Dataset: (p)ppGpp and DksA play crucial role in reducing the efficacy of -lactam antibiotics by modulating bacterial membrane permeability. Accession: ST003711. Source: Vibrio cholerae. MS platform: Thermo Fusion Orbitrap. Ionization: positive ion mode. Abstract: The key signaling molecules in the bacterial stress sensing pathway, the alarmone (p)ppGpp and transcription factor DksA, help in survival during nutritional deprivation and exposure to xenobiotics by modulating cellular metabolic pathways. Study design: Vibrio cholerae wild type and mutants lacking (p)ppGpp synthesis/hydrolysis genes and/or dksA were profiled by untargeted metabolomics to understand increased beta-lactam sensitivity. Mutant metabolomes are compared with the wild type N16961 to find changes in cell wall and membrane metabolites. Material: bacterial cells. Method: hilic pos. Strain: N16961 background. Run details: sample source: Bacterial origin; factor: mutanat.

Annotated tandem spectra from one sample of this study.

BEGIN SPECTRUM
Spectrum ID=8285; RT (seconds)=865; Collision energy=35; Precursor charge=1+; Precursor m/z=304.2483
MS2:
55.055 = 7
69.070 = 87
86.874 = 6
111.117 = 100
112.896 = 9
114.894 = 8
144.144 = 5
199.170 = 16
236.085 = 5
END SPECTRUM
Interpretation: 2,2,4-Trimethyl-1,3-pentadienol diisobutyrate, CC(C)C(=O)OCC(C)(C)C(OC(=O)C(C)C)C(C)C; C16H30O4, [M+NH4]+. No standard was run. Class: Carboxylic acids and derivatives.
Peak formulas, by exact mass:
199.170 C12H23O2+
111.117 C8H15+
69.070 C5H9+
55.055 C4H7+
Structure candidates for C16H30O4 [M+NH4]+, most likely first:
2,2,4-Trimethyl-1,3-pentadienol diisobutyrate, CC(C)C(=O)OCC(C)(C)C(OC(=O)C(C)C)C(C)C (0.91)
none of these (0.09)

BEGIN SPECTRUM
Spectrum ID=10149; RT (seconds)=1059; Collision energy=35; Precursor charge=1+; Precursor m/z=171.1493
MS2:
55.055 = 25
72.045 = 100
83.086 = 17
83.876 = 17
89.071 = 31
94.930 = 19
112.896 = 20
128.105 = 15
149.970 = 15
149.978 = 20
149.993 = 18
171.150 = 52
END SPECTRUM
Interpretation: Ion C9H19N2O+, likely [M+H]+ of C9H18N2O; structure open. Class: Organic carbonic acids and derivatives.
Peak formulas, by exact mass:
171.150 C9H19N2O+ (precursor)
89.071 C3H9N2O+
83.086 C6H11+
72.045 C3H6NO+
55.055 C4H7+
Structure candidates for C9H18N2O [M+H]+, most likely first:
3-Cyclohexyl-1,1-dimethylurea, CN(C)C(=O)NC1CCCCC1 (0.27)
N,N,4,4,6-pentamethyl-5,6-dihydro-1,3-oxazin-2-amine, CC1CC(C)(C)N=C(N(C)C)O1 (0.07)
none of these (0.66)
